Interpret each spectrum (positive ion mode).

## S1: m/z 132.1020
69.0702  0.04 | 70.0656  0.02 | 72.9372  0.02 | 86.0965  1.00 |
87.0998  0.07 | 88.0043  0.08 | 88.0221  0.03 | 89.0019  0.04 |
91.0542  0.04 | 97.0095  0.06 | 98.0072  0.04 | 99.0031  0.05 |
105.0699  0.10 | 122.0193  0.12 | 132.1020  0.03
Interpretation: Ion C6H14NO2+, likely [M+H]+ of C6H13NO2; structure open. Likely class: Carboxylic acids and derivatives. It comes off at 201 s.
Assigned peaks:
  m/z 69.0702 C5H9+
  m/z 86.0965 C5H12N+
  m/z 132.1020 C6H14NO2+ precursor
Ranked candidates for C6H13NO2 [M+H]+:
  Leucine, CC(C)CC(N)C(=O)O 0.13
  Isoleucine, CCC(C)C(N)C(=O)O 0.06
  Norleucine, CCCCC(N)C(=O)O 0.04
  none of these 0.77

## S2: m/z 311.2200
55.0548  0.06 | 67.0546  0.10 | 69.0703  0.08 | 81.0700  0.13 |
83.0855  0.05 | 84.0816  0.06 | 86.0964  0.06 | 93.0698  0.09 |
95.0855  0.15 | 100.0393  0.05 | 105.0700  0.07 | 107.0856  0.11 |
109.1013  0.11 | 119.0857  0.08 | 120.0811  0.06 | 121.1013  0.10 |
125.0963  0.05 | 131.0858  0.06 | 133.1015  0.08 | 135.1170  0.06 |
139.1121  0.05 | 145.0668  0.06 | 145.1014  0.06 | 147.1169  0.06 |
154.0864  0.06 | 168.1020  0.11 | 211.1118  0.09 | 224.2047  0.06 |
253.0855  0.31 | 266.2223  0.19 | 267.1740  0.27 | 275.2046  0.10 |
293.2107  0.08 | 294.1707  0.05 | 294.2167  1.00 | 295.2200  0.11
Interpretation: The ion is C18H31O4+. It comes off at 209 s.
Assigned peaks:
  m/z 55.0548 C4H7+
  m/z 67.0546 C5H7+
  m/z 69.0703 C5H9+
  m/z 81.0700 C6H9+
  m/z 83.0855 C6H11+
  m/z 93.0698 C7H9+
  m/z 95.0855 C7H11+
  m/z 105.0700 C8H9+
  m/z 107.0856 C8H11+
  m/z 109.1013 C8H13+
  m/z 119.0857 C9H11+
  m/z 125.0963 C8H13O+
  m/z 131.0858 C10H11+
  m/z 133.1015 C10H13+
  m/z 135.1170 C10H15+
  m/z 139.1121 C9H15O+
  m/z 145.1014 C11H13+
  m/z 147.1169 C11H15+
  m/z 293.2107 C18H29O3+

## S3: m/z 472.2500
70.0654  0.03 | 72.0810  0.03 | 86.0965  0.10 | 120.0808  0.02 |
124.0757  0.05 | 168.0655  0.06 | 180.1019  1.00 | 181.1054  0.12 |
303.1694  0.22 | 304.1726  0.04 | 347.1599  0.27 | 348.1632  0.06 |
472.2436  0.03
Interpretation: Not annotated. It comes off at 199 s.

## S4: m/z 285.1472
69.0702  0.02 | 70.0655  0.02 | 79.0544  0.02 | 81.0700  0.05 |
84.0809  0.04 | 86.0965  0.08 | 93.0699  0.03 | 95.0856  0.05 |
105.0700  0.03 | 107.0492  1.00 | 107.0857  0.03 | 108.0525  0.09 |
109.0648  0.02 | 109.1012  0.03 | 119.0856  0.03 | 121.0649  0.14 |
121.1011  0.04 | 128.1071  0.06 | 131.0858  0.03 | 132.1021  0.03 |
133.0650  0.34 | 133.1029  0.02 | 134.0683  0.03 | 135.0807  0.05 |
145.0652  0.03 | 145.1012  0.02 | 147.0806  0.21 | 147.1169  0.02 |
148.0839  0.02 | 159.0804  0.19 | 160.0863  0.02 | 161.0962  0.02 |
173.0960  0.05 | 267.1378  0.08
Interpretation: The ion is C18H21O3+. It comes off at 196 s.
Assigned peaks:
  m/z 81.0700 C6H9+
  m/z 95.0856 C7H11+
  m/z 107.0492 C7H7O+
  m/z 121.0649 C8H9O+
  m/z 133.0650 C9H9O+
  m/z 135.0807 C9H11O+
  m/z 147.0806 C10H11O+
  m/z 159.0804 C11H11O+
  m/z 173.0960 C12H13O+
  m/z 267.1378 C18H19O2+

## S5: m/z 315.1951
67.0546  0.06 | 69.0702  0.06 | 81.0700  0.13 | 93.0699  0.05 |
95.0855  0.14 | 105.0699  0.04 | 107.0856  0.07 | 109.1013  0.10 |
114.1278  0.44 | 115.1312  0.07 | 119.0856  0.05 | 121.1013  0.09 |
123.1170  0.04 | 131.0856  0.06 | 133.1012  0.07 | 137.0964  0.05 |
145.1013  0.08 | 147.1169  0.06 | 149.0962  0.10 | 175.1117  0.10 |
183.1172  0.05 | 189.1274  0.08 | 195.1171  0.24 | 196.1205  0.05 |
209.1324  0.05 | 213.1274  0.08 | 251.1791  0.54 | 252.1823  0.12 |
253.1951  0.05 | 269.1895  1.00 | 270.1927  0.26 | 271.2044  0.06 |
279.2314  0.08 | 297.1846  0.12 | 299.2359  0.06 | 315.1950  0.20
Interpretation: The ion is C20H27O3+. It comes off at 232 s.
Assigned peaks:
  m/z 67.0546 C5H7+
  m/z 69.0702 C5H9+
  m/z 81.0700 C6H9+
  m/z 93.0699 C7H9+
  m/z 95.0855 C7H11+
  m/z 105.0699 C8H9+
  m/z 107.0856 C8H11+
  m/z 109.1013 C8H13+
  m/z 119.0856 C9H11+
  m/z 123.1170 C9H15+
  m/z 131.0856 C10H11+
  m/z 133.1012 C10H13+
  m/z 137.0964 C9H13O+
  m/z 145.1013 C11H13+
  m/z 147.1169 C11H15+
  m/z 149.0962 C10H13O+
  m/z 175.1117 C12H15O+
  m/z 183.1172 C14H15+
  m/z 189.1274 C13H17O+
  m/z 195.1171 C15H15+
  m/z 209.1324 C16H17+
  m/z 213.1274 C15H17O+
  m/z 251.1791 C19H23+
  m/z 253.1951 C19H25+
  m/z 269.1895 C19H25O+
  m/z 271.2044 C19H27O+
  m/z 297.1846 C20H25O2+
  m/z 315.1950 C20H27O3+ precursor

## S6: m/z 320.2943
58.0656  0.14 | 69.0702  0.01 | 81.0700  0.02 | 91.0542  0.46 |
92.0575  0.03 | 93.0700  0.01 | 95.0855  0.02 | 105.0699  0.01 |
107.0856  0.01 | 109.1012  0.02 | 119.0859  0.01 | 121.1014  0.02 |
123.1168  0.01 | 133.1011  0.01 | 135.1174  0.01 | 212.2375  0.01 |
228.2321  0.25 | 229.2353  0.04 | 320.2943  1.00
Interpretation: Ion C21H38NO+, likely [M]+ of C21H38NO; structure open. Likely class: Benzene and substituted derivatives. It comes off at 230 s.
Assigned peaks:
  m/z 58.0656 C3H8N+
  m/z 81.0700 C6H9+
  m/z 91.0542 C7H7+
  m/z 95.0855 C7H11+
  m/z 228.2321 C14H30NO+
  m/z 320.2943 C21H38NO+ precursor
Ranked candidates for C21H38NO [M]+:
  benzyl-(12-hydroxydodecyl)-dimethylazanium, C[N+](C)(CCCCCCCCCCCCO)Cc1ccccc1 0.49
  benzyl-(11-hydroxydodecyl)-dimethylazanium, CC(O)CCCCCCCCCC[N+](C)(C)Cc1ccccc1 0.08
  benzyl-(2-hydroxydodecyl)-dimethylazanium, CCCCCCCCCCC(O)C[N+](C)(C)Cc1ccccc1 0.05
  none of these 0.38

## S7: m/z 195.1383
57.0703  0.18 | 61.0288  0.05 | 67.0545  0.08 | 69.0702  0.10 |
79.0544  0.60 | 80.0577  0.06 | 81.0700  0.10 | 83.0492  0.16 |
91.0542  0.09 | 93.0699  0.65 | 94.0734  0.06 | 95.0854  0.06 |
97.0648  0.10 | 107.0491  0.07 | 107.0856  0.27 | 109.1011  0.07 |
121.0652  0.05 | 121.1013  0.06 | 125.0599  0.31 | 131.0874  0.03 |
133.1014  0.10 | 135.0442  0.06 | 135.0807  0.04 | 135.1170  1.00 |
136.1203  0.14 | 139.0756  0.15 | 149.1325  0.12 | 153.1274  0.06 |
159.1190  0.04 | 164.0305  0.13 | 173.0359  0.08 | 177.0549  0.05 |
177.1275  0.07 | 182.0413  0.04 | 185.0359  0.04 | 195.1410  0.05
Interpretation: The ion is C12H19O2+. It comes off at 205 s.
Assigned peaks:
  m/z 57.0703 C4H9+
  m/z 61.0288 C2H5O2+
  m/z 67.0545 C5H7+
  m/z 69.0702 C5H9+
  m/z 79.0544 C6H7+
  m/z 81.0700 C6H9+
  m/z 83.0492 C5H7O+
  m/z 91.0542 C7H7+
  m/z 93.0699 C7H9+
  m/z 95.0854 C7H11+
  m/z 97.0648 C6H9O+
  m/z 107.0491 C7H7O+
  m/z 107.0856 C8H11+
  m/z 109.1011 C8H13+
  m/z 121.0652 C8H9O+
  m/z 125.0599 C7H9O2+
  m/z 133.1014 C10H13+
  m/z 135.1170 C10H15+
  m/z 139.0756 C8H11O2+
  m/z 149.1325 C11H17+
  m/z 153.1274 C10H17O+
  m/z 177.1275 C12H17O+

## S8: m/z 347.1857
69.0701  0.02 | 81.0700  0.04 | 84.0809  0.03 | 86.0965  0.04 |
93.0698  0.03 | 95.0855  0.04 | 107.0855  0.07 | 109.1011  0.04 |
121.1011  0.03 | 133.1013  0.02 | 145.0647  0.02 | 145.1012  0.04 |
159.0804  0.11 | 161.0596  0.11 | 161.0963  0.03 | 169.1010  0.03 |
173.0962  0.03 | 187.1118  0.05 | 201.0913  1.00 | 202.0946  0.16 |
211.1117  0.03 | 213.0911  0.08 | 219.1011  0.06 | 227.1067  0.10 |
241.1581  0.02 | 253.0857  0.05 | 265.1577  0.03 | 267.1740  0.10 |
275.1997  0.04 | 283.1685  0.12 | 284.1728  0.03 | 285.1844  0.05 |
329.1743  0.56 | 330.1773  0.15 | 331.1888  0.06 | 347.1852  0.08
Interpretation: The ion is C20H27O5+. It comes off at 208 s.
Assigned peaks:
  m/z 81.0700 C6H9+
  m/z 95.0855 C7H11+
  m/z 107.0855 C8H11+
  m/z 145.1012 C11H13+
  m/z 159.0804 C11H11O+
  m/z 161.0596 C10H9O2+
  m/z 187.1118 C13H15O+
  m/z 201.0913 C13H13O2+
  m/z 213.0911 C14H13O2+
  m/z 219.1011 C13H15O3+
  m/z 227.1067 C15H15O2+
  m/z 267.1740 C19H23O+
  m/z 283.1685 C19H23O2+
  m/z 285.1844 C19H25O2+
  m/z 329.1743 C20H25O4+
  m/z 347.1852 C20H27O5+ precursor

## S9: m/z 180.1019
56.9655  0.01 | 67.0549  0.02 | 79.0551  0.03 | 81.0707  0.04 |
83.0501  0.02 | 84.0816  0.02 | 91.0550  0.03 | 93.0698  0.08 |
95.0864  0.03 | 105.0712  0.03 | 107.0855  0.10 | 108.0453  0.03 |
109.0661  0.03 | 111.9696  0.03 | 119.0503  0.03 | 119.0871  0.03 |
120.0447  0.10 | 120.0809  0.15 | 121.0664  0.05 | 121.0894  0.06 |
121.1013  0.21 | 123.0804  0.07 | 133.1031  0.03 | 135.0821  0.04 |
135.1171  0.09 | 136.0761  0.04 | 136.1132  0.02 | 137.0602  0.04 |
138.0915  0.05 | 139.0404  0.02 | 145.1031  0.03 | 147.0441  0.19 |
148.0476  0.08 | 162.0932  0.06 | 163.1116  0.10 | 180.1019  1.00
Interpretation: The ion is C10H14NO2+. It comes off at 207 s.
Assigned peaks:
  m/z 67.0549 C5H7+
  m/z 79.0551 C6H7+
  m/z 81.0707 C6H9+
  m/z 83.0501 C5H7O+
  m/z 84.0816 C5H10N+
  m/z 91.0550 C7H7+
  m/z 93.0698 C7H9+
  m/z 95.0864 C7H11+
  m/z 105.0712 C8H9+
  m/z 107.0855 C8H11+
  m/z 108.0453 C6H6NO+
  m/z 109.0661 C7H9O+
  m/z 119.0503 C8H7O+
  m/z 120.0447 C7H6NO+
  m/z 120.0809 C8H10N+
  m/z 123.0804 C8H11O+
  m/z 136.0761 C8H10NO+
  m/z 136.1132 C9H14N+
  m/z 137.0602 C8H9O2+
  m/z 138.0915 C8H12NO+
  m/z 180.1019 C10H14NO2+ precursor

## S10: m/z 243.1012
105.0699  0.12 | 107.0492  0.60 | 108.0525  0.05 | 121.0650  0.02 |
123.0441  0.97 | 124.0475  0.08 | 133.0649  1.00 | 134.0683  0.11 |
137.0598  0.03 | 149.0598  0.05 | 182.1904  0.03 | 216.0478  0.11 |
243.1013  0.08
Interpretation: Neutral formula C15H14O3 ([M+H]+); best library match Equol, SMILES Oc1ccc(C2COc3cc(O)ccc3C2)cc1. Compound class: Phenylpropanoids and polyketides > Isoflavonoids. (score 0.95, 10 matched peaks). It comes off at 223 s.
Assigned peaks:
  m/z 105.0699 C8H9+
  m/z 107.0492 C7H7O+ hydroxybenzyl
  m/z 121.0650 C8H9O+
  m/z 123.0441 C7H7O2+
  m/z 133.0649 C9H9O+
  m/z 137.0598 C8H9O2+
  m/z 149.0598 C9H9O2+ from *C1COc2cc(O)ccc2C1
  m/z 243.1013 C15H15O3+ precursor

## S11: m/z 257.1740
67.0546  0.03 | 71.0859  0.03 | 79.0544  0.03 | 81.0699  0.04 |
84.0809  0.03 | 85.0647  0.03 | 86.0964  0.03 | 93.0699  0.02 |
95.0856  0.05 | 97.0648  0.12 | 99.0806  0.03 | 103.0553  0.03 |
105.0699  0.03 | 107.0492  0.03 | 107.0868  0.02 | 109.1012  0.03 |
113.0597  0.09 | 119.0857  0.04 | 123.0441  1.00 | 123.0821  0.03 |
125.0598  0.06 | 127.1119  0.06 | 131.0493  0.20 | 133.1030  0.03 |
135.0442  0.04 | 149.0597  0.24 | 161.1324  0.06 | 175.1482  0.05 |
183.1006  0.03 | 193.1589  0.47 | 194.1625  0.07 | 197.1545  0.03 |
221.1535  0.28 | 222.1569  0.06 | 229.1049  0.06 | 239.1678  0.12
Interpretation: Ion C14H25O4+, likely [M+H]+ of C14H24O4; structure open. It comes off at 197 s.
Assigned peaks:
  m/z 95.0856 C7H11+
  m/z 97.0648 C6H9O+
  m/z 113.0597 C6H9O2+
  m/z 119.0857 C9H11+
  m/z 123.0441 C7H7O2+
  m/z 125.0598 C7H9O2+
  m/z 127.1119 C8H15O+
  m/z 131.0493 C9H7O+
  m/z 161.1324 C12H17+
  m/z 175.1482 C13H19+
  m/z 193.1589 C13H21O+
  m/z 221.1535 C14H21O2+

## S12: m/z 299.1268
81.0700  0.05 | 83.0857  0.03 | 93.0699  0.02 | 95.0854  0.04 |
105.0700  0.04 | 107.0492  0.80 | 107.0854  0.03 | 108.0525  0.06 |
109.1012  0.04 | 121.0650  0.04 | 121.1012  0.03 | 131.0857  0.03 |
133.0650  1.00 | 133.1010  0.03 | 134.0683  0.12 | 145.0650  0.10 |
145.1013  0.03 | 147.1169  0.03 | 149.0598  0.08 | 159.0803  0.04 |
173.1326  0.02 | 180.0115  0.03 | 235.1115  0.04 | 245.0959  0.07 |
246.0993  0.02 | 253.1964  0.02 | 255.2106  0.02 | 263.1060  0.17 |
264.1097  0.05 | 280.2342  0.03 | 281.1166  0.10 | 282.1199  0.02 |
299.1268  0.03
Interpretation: Tentative: Enterolactone (C18H18O4, [M+H]+), O=C1OCC(Cc2cccc(O)c2)C1Cc1cccc(O)c1, or a close isomer. Class: Lignans, neolignans and related compounds > Furanoid lignans. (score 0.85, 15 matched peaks). It comes off at 227 s.
Assigned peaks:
  m/z 105.0700 C8H9+
  m/z 107.0492 C7H7O+
  m/z 121.0650 C8H9O+
  m/z 133.0650 C9H9O+
  m/z 145.0650 C10H9O+
  m/z 149.0598 C9H9O2+
  m/z 159.0803 C11H11O+
  m/z 235.1115 C17H15O+
  m/z 245.0959 C18H13O+
  m/z 263.1060 C18H15O2+
  m/z 281.1166 C18H17O3+
  m/z 299.1268 C18H19O4+ precursor

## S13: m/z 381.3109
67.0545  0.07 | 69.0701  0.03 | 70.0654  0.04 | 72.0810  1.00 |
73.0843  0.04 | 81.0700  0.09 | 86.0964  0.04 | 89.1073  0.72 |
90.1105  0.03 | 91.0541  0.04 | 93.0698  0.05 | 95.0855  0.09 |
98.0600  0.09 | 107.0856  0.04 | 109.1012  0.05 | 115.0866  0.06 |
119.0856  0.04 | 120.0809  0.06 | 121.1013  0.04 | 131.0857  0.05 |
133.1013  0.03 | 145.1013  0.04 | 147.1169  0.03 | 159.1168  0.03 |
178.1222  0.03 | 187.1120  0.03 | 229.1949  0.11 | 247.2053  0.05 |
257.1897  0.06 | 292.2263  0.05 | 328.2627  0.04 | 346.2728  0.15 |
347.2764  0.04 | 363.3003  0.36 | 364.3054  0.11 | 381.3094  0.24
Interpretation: Ion C22H41N2O3+, likely [M+H]+ of C22H40N2O3; structure open. It comes off at 214 s.
Assigned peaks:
  m/z 67.0545 C5H7+
  m/z 72.0810 C4H10N+
  m/z 81.0700 C6H9+
  m/z 86.0964 C5H12N+
  m/z 89.1073 C4H13N2+
  m/z 91.0541 C7H7+
  m/z 93.0698 C7H9+
  m/z 95.0855 C7H11+
  m/z 98.0600 C5H8NO+
  m/z 109.1012 C8H13+
  m/z 115.0866 C5H11N2O+
  m/z 119.0856 C9H11+
  m/z 120.0809 C8H10N+
  m/z 131.0857 C10H11+
  m/z 247.2053 C17H27O+
  m/z 292.2263 C18H30NO2+
  m/z 328.2627 C22H34NO+
  m/z 346.2728 C22H36NO2+
  m/z 363.3003 C22H39N2O2+
  m/z 381.3094 C22H41N2O3+ precursor
Ranked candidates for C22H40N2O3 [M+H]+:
  CCCCCC(O)C=CC1CCC(=O)C1CCCCC(=O)NCCCCN (in silico) 0.11
  none of these 0.89

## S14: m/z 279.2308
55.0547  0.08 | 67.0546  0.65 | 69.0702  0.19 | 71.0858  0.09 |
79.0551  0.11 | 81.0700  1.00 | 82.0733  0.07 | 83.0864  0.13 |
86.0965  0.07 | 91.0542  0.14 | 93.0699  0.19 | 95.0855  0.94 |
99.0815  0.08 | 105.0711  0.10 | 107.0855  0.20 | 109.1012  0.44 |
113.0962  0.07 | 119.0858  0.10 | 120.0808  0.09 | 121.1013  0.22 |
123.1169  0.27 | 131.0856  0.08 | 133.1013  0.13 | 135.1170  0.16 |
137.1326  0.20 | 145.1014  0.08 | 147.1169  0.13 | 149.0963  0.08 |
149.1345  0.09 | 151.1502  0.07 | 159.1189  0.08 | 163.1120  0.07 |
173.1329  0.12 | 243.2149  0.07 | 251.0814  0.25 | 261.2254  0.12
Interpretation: Not annotated. It comes off at 236 s.

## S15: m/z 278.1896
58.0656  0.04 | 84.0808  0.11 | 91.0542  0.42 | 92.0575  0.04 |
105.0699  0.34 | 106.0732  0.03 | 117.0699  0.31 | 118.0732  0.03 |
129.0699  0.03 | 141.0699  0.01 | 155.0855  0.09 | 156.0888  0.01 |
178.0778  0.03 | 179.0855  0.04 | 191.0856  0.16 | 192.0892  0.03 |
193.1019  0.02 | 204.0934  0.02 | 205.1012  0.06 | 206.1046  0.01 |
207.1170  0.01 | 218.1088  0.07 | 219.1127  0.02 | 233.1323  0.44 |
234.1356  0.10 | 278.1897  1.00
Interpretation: Level 2: Amitriptyline | C20H23N | [M+H]+ | CN(C)CCC=C1c2ccccc2CCc2ccccc21. Compound class: Benzenoids / Dibenzocycloheptenes. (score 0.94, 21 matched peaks). It comes off at 226 s.
Assigned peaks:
  m/z 58.0656 C3H8N+ dimethyliminium
  m/z 84.0808 C5H10N+
  m/z 91.0542 C7H7+ benzyl/tropylium
  m/z 105.0699 C8H9+
  m/z 117.0699 C9H9+
  m/z 129.0699 C10H9+
  m/z 141.0699 C11H9+
  m/z 155.0855 C12H11+
  m/z 179.0855 C14H11+
  m/z 191.0856 C15H11+
  m/z 193.1019 C15H13+
  m/z 205.1012 C16H13+ from *C=C1c2ccccc2CCc2ccccc21
  m/z 207.1170 C16H15+ from *C=C1c2ccccc2CCc2ccccc21
  m/z 233.1323 C18H17+
  m/z 278.1897 C20H24N+ precursor

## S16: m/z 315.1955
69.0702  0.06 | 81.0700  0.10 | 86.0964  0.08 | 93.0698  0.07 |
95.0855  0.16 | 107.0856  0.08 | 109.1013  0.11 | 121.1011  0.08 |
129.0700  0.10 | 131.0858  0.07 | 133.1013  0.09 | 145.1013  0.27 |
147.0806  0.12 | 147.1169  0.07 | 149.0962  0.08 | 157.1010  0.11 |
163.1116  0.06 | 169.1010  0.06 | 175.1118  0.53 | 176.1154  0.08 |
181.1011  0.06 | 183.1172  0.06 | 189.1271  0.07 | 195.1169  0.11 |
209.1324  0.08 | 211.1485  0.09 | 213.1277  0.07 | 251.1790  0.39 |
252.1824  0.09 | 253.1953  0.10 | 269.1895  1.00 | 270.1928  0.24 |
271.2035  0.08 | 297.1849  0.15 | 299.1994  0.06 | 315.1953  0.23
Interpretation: The ion is C20H27O3+. It comes off at 208 s.
Assigned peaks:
  m/z 69.0702 C5H9+
  m/z 81.0700 C6H9+
  m/z 93.0698 C7H9+
  m/z 95.0855 C7H11+
  m/z 107.0856 C8H11+
  m/z 109.1013 C8H13+
  m/z 129.0700 C10H9+
  m/z 131.0858 C10H11+
  m/z 133.1013 C10H13+
  m/z 145.1013 C11H13+
  m/z 147.0806 C10H11O+
  m/z 147.1169 C11H15+
  m/z 149.0962 C10H13O+
  m/z 157.1010 C12H13+
  m/z 163.1116 C11H15O+
  m/z 169.1010 C13H13+
  m/z 175.1118 C12H15O+
  m/z 181.1011 C14H13+
  m/z 183.1172 C14H15+
  m/z 189.1271 C13H17O+
  m/z 195.1169 C15H15+
  m/z 209.1324 C16H17+
  m/z 211.1485 C16H19+
  m/z 213.1277 C15H17O+
  m/z 251.1790 C19H23+
  m/z 253.1953 C19H25+
  m/z 269.1895 C19H25O+
  m/z 271.2035 C19H27O+
  m/z 297.1849 C20H25O2+
  m/z 315.1953 C20H27O3+ precursor

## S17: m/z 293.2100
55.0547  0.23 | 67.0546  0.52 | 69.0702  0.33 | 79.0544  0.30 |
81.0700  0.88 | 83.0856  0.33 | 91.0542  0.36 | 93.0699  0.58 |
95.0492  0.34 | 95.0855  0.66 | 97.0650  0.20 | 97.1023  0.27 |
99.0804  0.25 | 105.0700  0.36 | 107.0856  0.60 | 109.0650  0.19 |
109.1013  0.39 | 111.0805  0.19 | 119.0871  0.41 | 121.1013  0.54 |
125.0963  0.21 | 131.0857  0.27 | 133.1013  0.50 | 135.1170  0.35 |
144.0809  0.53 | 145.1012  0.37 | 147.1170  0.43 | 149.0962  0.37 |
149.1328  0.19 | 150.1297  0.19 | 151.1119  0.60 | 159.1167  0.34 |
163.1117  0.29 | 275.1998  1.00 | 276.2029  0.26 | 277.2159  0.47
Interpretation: Not annotated. It comes off at 222 s.

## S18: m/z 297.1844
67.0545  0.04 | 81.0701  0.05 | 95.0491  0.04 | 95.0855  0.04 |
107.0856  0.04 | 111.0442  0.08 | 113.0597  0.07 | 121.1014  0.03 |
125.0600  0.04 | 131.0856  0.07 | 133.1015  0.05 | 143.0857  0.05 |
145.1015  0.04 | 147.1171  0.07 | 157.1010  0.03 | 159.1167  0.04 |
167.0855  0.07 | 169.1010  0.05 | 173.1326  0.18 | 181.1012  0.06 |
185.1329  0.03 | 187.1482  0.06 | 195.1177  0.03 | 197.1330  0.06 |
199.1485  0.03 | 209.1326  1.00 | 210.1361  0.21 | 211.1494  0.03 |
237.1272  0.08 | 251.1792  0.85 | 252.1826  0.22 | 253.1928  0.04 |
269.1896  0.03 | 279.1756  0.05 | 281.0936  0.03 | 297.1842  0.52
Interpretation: Ion C20H25O2+, likely [M+H]+ of C20H24O2; structure open. It comes off at 216 s.
Assigned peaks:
  m/z 81.0701 C6H9+
  m/z 95.0491 C6H7O+
  m/z 107.0856 C8H11+
  m/z 111.0442 C6H7O2+
  m/z 113.0597 C6H9O2+
  m/z 131.0856 C10H11+
  m/z 133.1015 C10H13+
  m/z 143.0857 C11H11+
  m/z 145.1015 C11H13+
  m/z 147.1171 C11H15+
  m/z 167.0855 C13H11+
  m/z 169.1010 C13H13+
  m/z 173.1326 C13H17+
  m/z 181.1012 C14H13+
  m/z 187.1482 C14H19+
  m/z 197.1330 C15H17+
  m/z 209.1326 C16H17+
  m/z 237.1272 C17H17O+
  m/z 251.1792 C19H23+
  m/z 279.1756 C20H23O+
  m/z 297.1842 C20H25O2+ precursor
Ranked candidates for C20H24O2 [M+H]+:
  CC(C)c1ccc2c(c1)CCC1C3=C(CCC21C)C(=O)OC3 0.44
  none of these 0.56

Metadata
Organism or sample type: Mus musculus
Mass spectrometer: Q Exactive
Health: healthy
Genotype: Ldlr knockout
Material: feces
Time: age 10 weeks
Method: RPLC positive mode Q Exactive
Treatment: air (control)
Medium: high-fat diet
Study: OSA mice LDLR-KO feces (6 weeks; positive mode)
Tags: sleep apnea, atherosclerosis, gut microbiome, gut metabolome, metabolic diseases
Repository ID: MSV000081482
